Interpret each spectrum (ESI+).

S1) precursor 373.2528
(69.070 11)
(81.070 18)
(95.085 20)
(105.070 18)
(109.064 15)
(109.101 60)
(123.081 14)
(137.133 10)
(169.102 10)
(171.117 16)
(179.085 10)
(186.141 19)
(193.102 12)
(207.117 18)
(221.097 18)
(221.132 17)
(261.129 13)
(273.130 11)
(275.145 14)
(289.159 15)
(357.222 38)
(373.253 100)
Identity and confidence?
Level 4: C27H33O+. It comes off at 1310 s.
Peaks:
69.070 C5H9+
81.070 C6H9+
95.085 C7H11+
105.070 C8H9+
109.064 C7H9O+
109.101 C8H13+
123.081 C8H11O+
137.133 C10H17+
169.102 C13H13+
171.117 C13H15+
179.085 C14H11+ loss of C13H22O
186.141 C14H18+•
193.102 C15H13+ loss of C12H20O
207.117 C16H15+ loss of C11H18O
221.097 C16H13O+ loss of C11H20
221.132 C17H17+ loss of C10H16O
289.159 C21H21O+ loss of C6H12
357.222 C26H29O+ loss of CH4
373.253 precursor

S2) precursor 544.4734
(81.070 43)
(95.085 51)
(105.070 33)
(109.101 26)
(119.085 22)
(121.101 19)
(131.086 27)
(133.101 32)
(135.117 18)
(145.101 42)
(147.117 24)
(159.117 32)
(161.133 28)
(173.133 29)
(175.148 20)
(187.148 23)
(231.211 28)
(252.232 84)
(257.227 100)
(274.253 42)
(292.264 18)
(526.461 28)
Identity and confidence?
Composition C35H62NO3+; not identified further. Estimated probability 0.97. It comes off at 1359 s.
Peaks:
81.070 C6H9+
95.085 C7H11+
105.070 C8H9+
109.101 C8H13+
119.085 C9H11+
121.101 C9H13+
131.086 C10H11+
133.101 C10H13+
135.117 C10H15+
145.101 C11H13+
147.117 C11H15+
159.117 C12H15+
161.133 C12H17+
173.133 C13H17+
175.148 C13H19+
187.148 C14H19+
231.211 C17H27+
252.232 C16H30NO+
257.227 C19H29+
274.253 C19H32N+
292.264 C19H34NO+
526.461 C35H60NO2+ loss of H2O

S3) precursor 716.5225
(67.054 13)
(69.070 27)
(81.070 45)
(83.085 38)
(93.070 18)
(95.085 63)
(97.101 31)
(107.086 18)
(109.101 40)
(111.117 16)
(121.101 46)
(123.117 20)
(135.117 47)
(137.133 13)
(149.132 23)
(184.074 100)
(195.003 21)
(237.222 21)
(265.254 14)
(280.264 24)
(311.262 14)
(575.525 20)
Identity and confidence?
Composition C39H75NO8P+; not identified further. Class: Glycerophospholipids. Estimated probability 1.00. It comes off at 1308 s.
Peaks:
67.054 C5H7+
69.070 C5H9+
81.070 C6H9+
83.085 C6H11+
93.070 C7H9+
95.085 C7H11+
97.101 C7H13+
107.086 C8H11+
109.101 C8H13+
111.117 C8H15+
121.101 C9H13+
123.117 C9H15+
135.117 C10H15+
137.133 C10H17+
149.132 C11H17+
184.074 C5H15NO4P+
237.222 C16H29O+
280.264 C18H34NO+

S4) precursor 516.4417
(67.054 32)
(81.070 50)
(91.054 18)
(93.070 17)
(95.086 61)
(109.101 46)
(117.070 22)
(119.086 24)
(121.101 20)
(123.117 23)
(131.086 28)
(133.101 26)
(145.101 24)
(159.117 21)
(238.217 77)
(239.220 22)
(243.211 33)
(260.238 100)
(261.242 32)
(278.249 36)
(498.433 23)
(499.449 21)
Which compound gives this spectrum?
Composition C33H58NO3+; not identified further. Estimated probability 0.95. It comes off at 1335 s.
Peaks:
67.054 C5H7+
81.070 C6H9+
91.054 C7H7+
93.070 C7H9+
95.086 C7H11+
109.101 C8H13+
117.070 C9H9+
119.086 C9H11+
121.101 C9H13+
123.117 C9H15+
131.086 C10H11+
133.101 C10H13+
145.101 C11H13+
159.117 C12H15+
238.217 C15H28NO+
243.211 C18H27+
260.238 C18H30N+
278.249 C18H32NO+

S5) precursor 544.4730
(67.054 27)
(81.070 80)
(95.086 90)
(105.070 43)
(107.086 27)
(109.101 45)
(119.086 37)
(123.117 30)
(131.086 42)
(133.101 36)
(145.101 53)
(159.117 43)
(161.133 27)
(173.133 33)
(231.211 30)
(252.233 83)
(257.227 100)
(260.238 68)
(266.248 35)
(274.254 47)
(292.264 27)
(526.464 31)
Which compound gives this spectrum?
Composition C35H62NO3+; not identified further. Estimated probability 0.97. It comes off at 1369 s.
Peaks:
67.054 C5H7+
81.070 C6H9+
95.086 C7H11+
105.070 C8H9+
107.086 C8H11+
109.101 C8H13+
119.086 C9H11+
123.117 C9H15+
131.086 C10H11+
133.101 C10H13+
145.101 C11H13+
159.117 C12H15+
161.133 C12H17+
173.133 C13H17+
231.211 C17H27+
252.233 C16H30NO+
257.227 C19H29+
260.238 C18H30N+
266.248 C17H32NO+
274.254 C19H32N+
292.264 C19H34NO+
526.464 C35H60NO2+ loss of H2O

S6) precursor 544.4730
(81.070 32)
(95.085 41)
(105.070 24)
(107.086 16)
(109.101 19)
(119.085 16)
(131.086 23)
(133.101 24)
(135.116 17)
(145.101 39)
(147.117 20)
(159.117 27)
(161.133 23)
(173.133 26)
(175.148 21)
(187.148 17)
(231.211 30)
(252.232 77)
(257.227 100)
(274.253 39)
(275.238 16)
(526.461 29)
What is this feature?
Composition C35H62NO3+; not identified further. Estimated probability 0.97. It comes off at 1382 s.
Peaks:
81.070 C6H9+
95.085 C7H11+
105.070 C8H9+
107.086 C8H11+
109.101 C8H13+
119.085 C9H11+
131.086 C10H11+
133.101 C10H13+
135.116 C10H15+
145.101 C11H13+
147.117 C11H15+
159.117 C12H15+
161.133 C12H17+
173.133 C13H17+
175.148 C13H19+
187.148 C14H19+
231.211 C17H27+
252.232 C16H30NO+
257.227 C19H29+
274.253 C19H32N+
275.238 C19H31O+
526.461 C35H60NO2+ loss of H2O

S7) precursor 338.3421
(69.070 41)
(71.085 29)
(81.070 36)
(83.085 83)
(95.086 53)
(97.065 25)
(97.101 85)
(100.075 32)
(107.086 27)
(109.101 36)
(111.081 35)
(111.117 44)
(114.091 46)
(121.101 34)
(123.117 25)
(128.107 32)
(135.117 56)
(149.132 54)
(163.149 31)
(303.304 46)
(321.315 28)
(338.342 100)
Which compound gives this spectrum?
FA 22:1 amide, C22H43NO, [M+H]+ (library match). The chain is known only by its carbons and double bonds. Compound class: fatty acid amide. It comes off at 1347 s.
Peaks:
69.070 C5H9+
71.085 C5H11+
81.070 C6H9+
83.085 C6H11+
95.086 C7H11+
97.065 C6H9O+
97.101 C7H13+
100.075 C5H10NO+
107.086 C8H11+
109.101 C8H13+
111.081 C7H11O+
111.117 C8H15+
114.091 C6H12NO+
121.101 C9H13+
123.117 C9H15+
128.107 C7H14NO+
135.117 C10H15+
149.132 C11H17+ loss of C11H27NO
163.149 C12H19+ loss of C10H25NO
303.304 C22H39+ loss of H2O + NH3
321.315 C22H41O+ loss of NH3
338.342 precursor

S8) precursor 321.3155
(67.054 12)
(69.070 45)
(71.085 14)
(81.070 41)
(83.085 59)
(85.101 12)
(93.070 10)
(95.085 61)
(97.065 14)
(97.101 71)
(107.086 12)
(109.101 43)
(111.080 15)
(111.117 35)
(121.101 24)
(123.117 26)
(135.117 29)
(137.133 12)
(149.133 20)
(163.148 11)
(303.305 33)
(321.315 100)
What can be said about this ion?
Composition C22H41O+; not identified further. Class: Fatty Acyls. Estimated probability 1.00. It comes off at 1330 s.
Peaks:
67.054 C5H7+
69.070 C5H9+
71.085 C5H11+
81.070 C6H9+
83.085 C6H11+
85.101 C6H13+
93.070 C7H9+
95.085 C7H11+
97.065 C6H9O+
97.101 C7H13+
107.086 C8H11+
109.101 C8H13+
111.080 C7H11O+
111.117 C8H15+
121.101 C9H13+
123.117 C9H15+ loss of C13H26O
135.117 C10H15+ loss of C12H26O
137.133 C10H17+ loss of C12H24O
149.133 C11H17+ loss of C11H24O
163.148 C12H19+ loss of C10H22O
303.305 C22H39+ loss of H2O
321.315 precursor

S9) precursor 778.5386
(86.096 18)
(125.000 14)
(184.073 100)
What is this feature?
Level 3: PC 36:6 | C44H76NO8P | [M+H]+. It comes off at 1364 s.
Peaks:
86.096 C5H12N+
125.000 C2H6O4P+
184.073 C5H15NO4P+

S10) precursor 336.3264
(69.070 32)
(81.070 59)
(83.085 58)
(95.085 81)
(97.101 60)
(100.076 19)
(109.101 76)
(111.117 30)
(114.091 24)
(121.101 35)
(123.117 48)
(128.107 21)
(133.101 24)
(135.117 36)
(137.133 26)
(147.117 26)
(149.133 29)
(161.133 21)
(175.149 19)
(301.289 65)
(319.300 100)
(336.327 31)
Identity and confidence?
C22H42NO+; most likely C22H41NO as [M+H]+. No structure assigned. Estimated probability 0.94. It comes off at 1296 s.
Peaks:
69.070 C5H9+
81.070 C6H9+
83.085 C6H11+
95.085 C7H11+
97.101 C7H13+
100.076 C5H10NO+
109.101 C8H13+
111.117 C8H15+
114.091 C6H12NO+
121.101 C9H13+
123.117 C9H15+
128.107 C7H14NO+
133.101 C10H13+
135.117 C10H15+
137.133 C10H17+ loss of C12H25NO
147.117 C11H15+ loss of C11H27NO
149.133 C11H17+ loss of C11H25NO
161.133 C12H17+ loss of C10H25NO
175.149 C13H19+ loss of C9H23NO
301.289 C22H37+ loss of H2O + NH3
319.300 C22H39O+ loss of NH3
336.327 precursor

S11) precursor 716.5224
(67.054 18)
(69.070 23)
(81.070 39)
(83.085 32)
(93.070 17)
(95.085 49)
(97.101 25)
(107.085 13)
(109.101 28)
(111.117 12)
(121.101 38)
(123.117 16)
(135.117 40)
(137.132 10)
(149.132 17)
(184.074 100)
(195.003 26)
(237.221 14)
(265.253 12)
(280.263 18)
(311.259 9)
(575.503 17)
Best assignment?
Composition C39H75NO8P+; not identified further. Class: Glycerophospholipids. Estimated probability 1.00. It comes off at 1306 s.
Peaks:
67.054 C5H7+
69.070 C5H9+
81.070 C6H9+
83.085 C6H11+
93.070 C7H9+
95.085 C7H11+
97.101 C7H13+
107.085 C8H11+
109.101 C8H13+
111.117 C8H15+
121.101 C9H13+
123.117 C9H15+
135.117 C10H15+
137.132 C10H17+
149.132 C11H17+
184.074 C5H15NO4P+
237.221 C16H29O+
265.253 C18H33O+
280.263 C18H34NO+
575.503 C37H67O4+ loss of C2H8NO4P

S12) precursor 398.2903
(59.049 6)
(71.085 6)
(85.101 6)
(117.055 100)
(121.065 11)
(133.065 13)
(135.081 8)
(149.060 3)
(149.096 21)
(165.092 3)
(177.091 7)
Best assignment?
C22H40NO5+; most likely C22H36O5 as [M+NH4]+. No structure assigned. Class: Phenol ethers. Estimated probability 0.97. It comes off at 1235 s.
Peaks:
59.049 C3H7O+
71.085 C5H11+
85.101 C6H13+
117.055 C5H9O3+
121.065 C8H9O+
133.065 C9H9O+
135.081 C9H11O+
149.096 C10H13O+
177.091 C11H13O2+

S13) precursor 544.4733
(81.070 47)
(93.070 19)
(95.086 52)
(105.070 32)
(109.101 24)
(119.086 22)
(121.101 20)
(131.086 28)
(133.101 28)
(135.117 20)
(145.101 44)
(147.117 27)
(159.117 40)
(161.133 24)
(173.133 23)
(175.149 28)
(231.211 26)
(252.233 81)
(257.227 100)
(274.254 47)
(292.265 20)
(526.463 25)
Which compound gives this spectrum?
Composition C35H62NO3+; not identified further. Estimated probability 0.97. It comes off at 1357 s.
Peaks:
81.070 C6H9+
93.070 C7H9+
95.086 C7H11+
105.070 C8H9+
109.101 C8H13+
119.086 C9H11+
121.101 C9H13+
131.086 C10H11+
133.101 C10H13+
135.117 C10H15+
145.101 C11H13+
147.117 C11H15+
159.117 C12H15+
161.133 C12H17+
173.133 C13H17+
175.149 C13H19+
231.211 C17H27+
252.233 C16H30NO+
257.227 C19H29+
274.254 C19H32N+
526.463 C35H60NO2+ loss of H2O

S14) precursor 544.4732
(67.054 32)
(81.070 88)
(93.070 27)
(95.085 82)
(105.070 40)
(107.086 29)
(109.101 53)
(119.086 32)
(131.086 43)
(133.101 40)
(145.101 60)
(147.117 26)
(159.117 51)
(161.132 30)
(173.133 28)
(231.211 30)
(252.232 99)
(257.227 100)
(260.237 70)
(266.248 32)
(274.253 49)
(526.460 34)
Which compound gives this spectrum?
Composition C35H62NO3+; not identified further. Estimated probability 0.97. It comes off at 1368 s.
Peaks:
67.054 C5H7+
81.070 C6H9+
93.070 C7H9+
95.085 C7H11+
105.070 C8H9+
107.086 C8H11+
109.101 C8H13+
119.086 C9H11+
131.086 C10H11+
133.101 C10H13+
145.101 C11H13+
147.117 C11H15+
159.117 C12H15+
161.132 C12H17+
173.133 C13H17+
231.211 C17H27+
252.232 C16H30NO+
257.227 C19H29+
260.237 C18H30N+
266.248 C17H32NO+
274.253 C19H32N+

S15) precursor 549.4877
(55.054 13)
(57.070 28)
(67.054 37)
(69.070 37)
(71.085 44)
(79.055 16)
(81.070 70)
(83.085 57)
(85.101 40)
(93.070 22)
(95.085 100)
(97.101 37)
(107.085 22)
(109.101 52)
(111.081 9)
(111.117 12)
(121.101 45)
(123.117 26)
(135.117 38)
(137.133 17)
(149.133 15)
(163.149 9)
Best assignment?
Composition C35H65O4+; not identified further. Class: Glycerolipids. Estimated probability 1.00. It comes off at 1299 s.
Peaks:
55.054 C4H7+
57.070 C4H9+
67.054 C5H7+
69.070 C5H9+
71.085 C5H11+
79.055 C6H7+
81.070 C6H9+
83.085 C6H11+
85.101 C6H13+
93.070 C7H9+
95.085 C7H11+
97.101 C7H13+
107.085 C8H11+
109.101 C8H13+
111.081 C7H11O+
111.117 C8H15+
121.101 C9H13+
123.117 C9H15+
135.117 C10H15+
137.133 C10H17+
149.133 C11H17+
163.149 C12H19+

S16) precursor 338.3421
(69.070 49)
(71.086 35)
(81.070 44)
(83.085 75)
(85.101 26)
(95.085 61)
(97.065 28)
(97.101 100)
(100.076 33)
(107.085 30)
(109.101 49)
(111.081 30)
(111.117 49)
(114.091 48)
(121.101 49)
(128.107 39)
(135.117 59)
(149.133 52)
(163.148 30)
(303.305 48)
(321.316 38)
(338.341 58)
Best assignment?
FA 22:1 amide, C22H43NO, [M+H]+ (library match). Belongs to fatty acid amide. It comes off at 1278 s.
Peaks:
69.070 C5H9+
71.086 C5H11+
81.070 C6H9+
83.085 C6H11+
85.101 C6H13+
95.085 C7H11+
97.065 C6H9O+
97.101 C7H13+
100.076 C5H10NO+
107.085 C8H11+
109.101 C8H13+
111.081 C7H11O+
111.117 C8H15+
114.091 C6H12NO+
121.101 C9H13+
128.107 C7H14NO+
135.117 C10H15+
149.133 C11H17+ loss of C11H27NO
163.148 C12H19+ loss of C10H25NO
303.305 C22H39+ loss of H2O + NH3
321.316 C22H41O+ loss of NH3
338.341 precursor

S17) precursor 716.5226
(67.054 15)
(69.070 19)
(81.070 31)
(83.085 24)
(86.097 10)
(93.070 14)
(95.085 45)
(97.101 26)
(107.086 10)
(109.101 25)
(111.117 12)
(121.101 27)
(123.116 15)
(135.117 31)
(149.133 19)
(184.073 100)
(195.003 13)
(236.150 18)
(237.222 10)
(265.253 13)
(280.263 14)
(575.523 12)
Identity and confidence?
Composition C39H75NO8P+; not identified further. Class: Glycerophospholipids. Estimated probability 1.00. It comes off at 1298 s.
Peaks:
67.054 C5H7+
69.070 C5H9+
81.070 C6H9+
83.085 C6H11+
86.097 C5H12N+
93.070 C7H9+
95.085 C7H11+
97.101 C7H13+
107.086 C8H11+
109.101 C8H13+
111.117 C8H15+
121.101 C9H13+
123.116 C9H15+
135.117 C10H15+
149.133 C11H17+
184.073 C5H15NO4P+
236.150 C10H22NO5+
237.222 C16H29O+
265.253 C18H33O+
280.263 C18H34NO+

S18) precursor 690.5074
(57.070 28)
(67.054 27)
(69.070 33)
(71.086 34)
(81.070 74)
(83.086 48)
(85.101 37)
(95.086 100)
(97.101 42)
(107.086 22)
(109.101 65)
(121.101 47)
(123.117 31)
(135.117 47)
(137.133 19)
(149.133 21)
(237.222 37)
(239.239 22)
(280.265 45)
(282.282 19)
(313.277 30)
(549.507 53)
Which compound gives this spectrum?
Lipid PE 32:1 (C37H72NO8P, [M+H]+); chains and positions are not fixed. Estimated probability 0.93. It comes off at 1316 s.
Peaks:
57.070 C4H9+
67.054 C5H7+
69.070 C5H9+
71.086 C5H11+
81.070 C6H9+
83.086 C6H11+
85.101 C6H13+
95.086 C7H11+
97.101 C7H13+
107.086 C8H11+
109.101 C8H13+
121.101 C9H13+
123.117 C9H15+
135.117 C10H15+
137.133 C10H17+
149.133 C11H17+
237.222 C16H29O+
313.277 C22H35N+•

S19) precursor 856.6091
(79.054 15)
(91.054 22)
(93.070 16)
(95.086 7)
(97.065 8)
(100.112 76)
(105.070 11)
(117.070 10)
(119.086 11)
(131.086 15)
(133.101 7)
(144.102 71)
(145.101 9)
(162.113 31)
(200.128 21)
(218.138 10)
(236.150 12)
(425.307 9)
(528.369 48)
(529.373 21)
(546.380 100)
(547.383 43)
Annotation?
Lipid: DGTS 44:12 (C54H81NO7, [M+H]+). It comes off at 1233 s.
Peaks:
79.054 C6H7+
91.054 C7H7+
93.070 C7H9+
95.086 C7H11+
97.065 C6H9O+
100.112 C6H14N+
105.070 C8H9+
117.070 C9H9+
119.086 C9H11+
131.086 C10H11+
133.101 C10H13+
144.102 C7H14NO2+
145.101 C11H13+
162.113 C7H16NO3+
200.128 C10H18NO3+
218.138 C10H20NO4+
236.150 C10H22NO5+
425.307 C28H41O3+
528.369 C32H50NO5+
546.380 C32H52NO6+

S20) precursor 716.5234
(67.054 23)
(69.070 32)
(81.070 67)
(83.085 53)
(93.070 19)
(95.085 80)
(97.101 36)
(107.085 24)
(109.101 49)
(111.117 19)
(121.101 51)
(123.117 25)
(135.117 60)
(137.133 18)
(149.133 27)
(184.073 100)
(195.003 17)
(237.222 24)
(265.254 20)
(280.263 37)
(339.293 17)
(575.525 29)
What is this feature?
Composition C39H75NO8P+; not identified further. Class: Glycerophospholipids. Estimated probability 1.00. It comes off at 1316 s.
Peaks:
67.054 C5H7+
69.070 C5H9+
81.070 C6H9+
83.085 C6H11+
93.070 C7H9+
95.085 C7H11+
97.101 C7H13+
107.085 C8H11+
109.101 C8H13+
111.117 C8H15+
121.101 C9H13+
123.117 C9H15+
135.117 C10H15+
137.133 C10H17+
149.133 C11H17+
184.073 C5H15NO4P+
237.222 C16H29O+
280.263 C18H34NO+
339.293 C24H37N+•

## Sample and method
Source given for the study: environmental samples
Instrument: Q Exactive
Preparation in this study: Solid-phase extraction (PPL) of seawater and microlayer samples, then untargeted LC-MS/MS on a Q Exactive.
Sample metadata: setting: seaspray mesocosm; material: total organic matter; extract: solid-phase extraction (PPL)
Study: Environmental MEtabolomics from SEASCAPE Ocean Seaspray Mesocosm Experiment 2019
